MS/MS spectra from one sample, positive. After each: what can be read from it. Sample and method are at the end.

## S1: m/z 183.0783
57.0706   5 = C4H9+, 72.9380   9, 81.0703   7 = C6H9+, 90.9482   7, 95.0860   7, 98.0604   2, 98.9848   100 = H4O4P+ loss of C6H12, 99.0443   3, 108.9587   2, 109.0763   3, 113.9641   10, 118.9675   7, 123.0806   10, 127.0159   30 = C2H8O4P+ loss of C4H8, 131.9750   10, 139.1230   3, 141.9837   3, 142.0501   2, 155.0466   11 = C4H12O4P+ loss of C2H4, 159.9693   6, 166.0862   7, 183.0792   2 = precursor
Result: Triethyl phosphate, CCOP(=O)(OCC)OCC; C6H15O4P, [M+H]+. No standard was run. Likely class: Organic phosphoric acids and derivatives. It comes off at 1266 s.
Candidates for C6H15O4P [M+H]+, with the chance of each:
Triethyl phosphate, CCOP(=O)(OCC)OCC (0.92)
not listed (0.08)

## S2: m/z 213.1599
57.0707   9 = C4H9+, 67.0549   5 = C5H7+, 69.0342   4 = C4H5O+, 69.0707   5 = C5H9+, 70.0659   9 = C4H8N+, 71.0499   4, 71.0863   5 = C5H11+, 81.0705   18 = C6H9+, 83.0862   12 = C6H11+, 88.0764   100 = C4H10NO+, 89.0797   5, 93.0704   10 = C7H9+, 95.0863   20 = C7H11+, 102.0012   4, 109.1016   4, 114.0555   4 = C5H8NO2+ loss of C6H13N, 121.1014   7 = C9H13+ loss of C2H8N2O2, 122.0604   4, 135.1171   9 = C10H15+ loss of CH6N2O2, 149.9408   22, 196.0970   8, 213.1602   46 = precursor
Result: Composition C11H21N2O2+; not identified further. It comes off at 1261 s.

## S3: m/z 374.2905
60.0452   36 = C2H6NO+, 69.0706   7 = C5H9+, 81.0704   5 = C6H9+, 88.0400   12 = C3H6NO2+, 93.0702   5 = C7H9+, 95.0862   9 = C7H11+, 106.0504   100 = C3H8NO3+, 107.0495   35 = C7H7O+, 141.0387   5, 147.1184   7 = C11H15+, 162.0924   6 = C10H12NO+, 333.2021   21, 356.2822   39, 357.2820   11
Result: Likely formula C20H39NO5 ([M+H]+, ion C20H40NO5+). Likely class: Carboxylic acids and derivatives. It comes off at 1254 s.
Candidates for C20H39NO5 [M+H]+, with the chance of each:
CCCCCCCCCCCCCCC(O)CC(=O)NC(CO)C(=O)O (in silico) (0.09)
not listed (0.91)

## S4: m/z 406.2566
73.0290   6 = C3H5O2+, 80.9484   3, 128.0325   11 = C3H7NNaO3+, 135.0801   3 = C9H11O+, 207.1018   6 = C12H15O3+, 274.0854   3, 388.2465   34 = C21H35NNaO4+ loss of H2O, 389.2498   13, 389.6888   3, 406.2579   100 = precursor
Result: Likely formula C21H37NO5 ([M+Na]+, ion C21H37NNaO5+). It comes off at 1265 s.

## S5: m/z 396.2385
60.0453   46 = C2H6NO+, 67.0550   21 = C5H7+, 79.0549   19 = C6H7+, 81.0704   11 = C6H9+, 93.0706   17 = C7H9+, 106.0504   22 = C3H8NO3+, 107.0862   20 = C8H11+, 109.1020   11 = C8H13+, 125.0969   12 = C8H13O+, 151.1119   11 = C10H15O+, 165.0914   100 = C10H13O2+, 166.0944   13, 171.1020   11 = C9H15O3+, 194.1180   45 = C11H16NO2+, 212.1288   27 = C11H18NO3+, 230.1381   11, 240.1242   11 = C12H18NO4+, 245.1909   11 = C17H25O+, 258.1344   67 = C12H20NO5+, 291.1961   62 = C18H27O3+, 292.1989   17, 378.2272   45
Result: Composition C21H34NO6+; not identified further. It comes off at 1240 s.

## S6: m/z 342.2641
57.0706   3, 60.0453   35 = C2H6NO+, 67.0548   4, 80.9487   3, 81.0705   7 = C6H9+, 83.0863   6 = C6H11+, 88.0397   5 = C3H6NO2+, 93.0702   4, 95.0861   7 = C7H11+, 99.9218   3, 106.0505   100 = C3H8NO3+, 183.1745   3, 237.2222   3, 240.2329   78 = C15H30NO+, 301.1416   22, 302.1443   4, 342.2657   27 = precursor
Result: Composition C19H36NO4+; not identified further. Likely class: Carboxylic acids and derivatives. It comes off at 1246 s.

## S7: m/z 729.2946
171.1386   4 = C10H19O2+, 195.0634   26 = C8H12NaO4+, 196.0677   2, 213.0741   8 = C8H14NaO5+, 242.2027   1, 281.1002   43 = C12H18NaO6+, 281.1297   1, 282.1042   5, 299.1097   8, 300.1133   1, 367.1366   23, 368.1416   5, 385.1482   6 = C16H26NaO9+, 386.1495   1, 453.1729   9, 454.1818   3, 471.1844   5 = C20H32NaO11+, 472.1902   2, 520.3655   1, 539.2097   4, 625.2457   1, 729.2952   100 = precursor
Result: Likely formula C32H50O17 ([M+Na]+, ion C32H50NaO17+). Likely class: Carboxylic acids and derivatives. It comes off at 1253 s.
Candidates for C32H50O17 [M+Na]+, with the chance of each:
CC(O)CC(=O)OC(C)CC(=O)OC(C)CC(=O)OC(C)CC(=O)OC(C)CC(=O)OC(C)CC(=O)OC(C)CC(=O)OC(C)CC(=O)O (in silico) (0.23)
not listed (0.77)

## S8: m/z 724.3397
53.0031   1, 69.0343   100 = C4H5O+, 70.0376   4, 87.0447   10 = C4H7O2+, 155.0705   20 = C8H11O3+, 156.0746   1, 173.0813   3, 241.1073   4, 259.1182   6 = C12H19O6+, 277.1296   2, 327.1460   1, 345.1551   8 = C16H25O8+, 346.1611   2, 363.1647   3, 431.1919   6 = C20H31O10+, 432.1983   1, 449.2029   2, 517.2286   3, 535.2393   2, 603.2668   1, 621.2775   1
Result: Likely formula C32H50O17 ([M+NH4]+, ion C32H54NO17+). Likely class: Carboxylic acids and derivatives. It comes off at 1252 s.
Candidates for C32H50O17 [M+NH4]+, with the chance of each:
CC(O)CC(=O)OC(C)CC(=O)OC(C)CC(=O)OC(C)CC(=O)OC(C)CC(=O)OC(C)CC(=O)OC(C)CC(=O)OC(C)CC(=O)O (in silico) (0.23)
not listed (0.77)

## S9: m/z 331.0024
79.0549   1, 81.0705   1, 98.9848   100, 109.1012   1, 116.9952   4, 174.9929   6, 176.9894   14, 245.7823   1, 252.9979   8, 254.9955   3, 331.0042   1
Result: No annotation. It comes off at 1269 s.

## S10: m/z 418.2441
55.0550   20 = C4H7+, 67.0549   6 = C5H7+, 71.0860   7 = C5H11+, 83.0497   7 = C5H7O+, 85.1017   5 = C6H13+, 95.0862   5 = C7H11+, 101.0603   48 = C5H9O2+, 106.0504   6, 109.1017   12 = C8H13+, 111.0446   53 = C6H7O2+, 123.0440   6 = C7H7O2+, 129.0549   66 = C6H9O3+, 147.0654   52 = C6H11O4+, 149.0236   7 = C8H5O3+, 183.1018   20 = C10H15O3+, 201.1120   67 = C10H17O4+, 202.1157   5, 329.1598   6, 359.2159   4, 383.2435   13, 401.2180   100 = C20H33O8+ loss of NH3, 402.2219   28
Result: Composition C20H36NO8+; not identified further. It comes off at 1269 s.

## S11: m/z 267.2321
55.0550   46 = C4H7+, 67.0549   41 = C5H7+, 69.0707   96 = C5H9+, 71.0863   45 = C5H11+, 73.0292   67 = C3H5O2+, 81.0704   57 = C6H9+, 83.0863   100 = C6H11+, 89.0602   41, 90.9773   50, 93.0705   39 = C7H9+, 95.0861   61 = C7H11+, 97.1021   50 = C7H13+, 99.0809   34 = C6H11O+, 107.0496   46 = C7H7O+, 109.1020   61 = C8H13+, 111.1170   33 = C8H15+, 121.1013   34 = C9H13+, 131.0499   76, 133.1015   43 = C10H13+, 151.1119   66 = C10H15O+, 249.1846   40, 267.2318   67 = precursor
Result: Likely formula C17H30O2 ([M+H]+, ion C17H31O2+). It comes off at 1244 s.

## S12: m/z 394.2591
56.0504   11 = C3H6N+, 72.0815   5 = C4H10N+, 74.0608   60 = C3H8NO+, 79.0548   3, 81.0704   4, 93.0704   7 = C7H9+, 102.0555   46 = C4H8NO2+, 107.0498   2, 120.0660   100 = C4H10NO3+, 131.0853   2, 149.0962   2, 151.1121   12 = C10H15O+, 177.1277   10 = C12H17O+, 257.1907   2, 273.1384   6, 275.2014   16 = C18H27O2+, 276.2058   2, 353.0812   7, 354.0850   2, 365.0638   9, 376.2484   7, 394.2631   20 = precursor
Result: Likely formula C22H35NO5 ([M+H]+, ion C22H36NO5+). It comes off at 1242 s.

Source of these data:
Species: Cyrtopodium glutiniferum
Acquired on: Q Exactive Plus
Preparation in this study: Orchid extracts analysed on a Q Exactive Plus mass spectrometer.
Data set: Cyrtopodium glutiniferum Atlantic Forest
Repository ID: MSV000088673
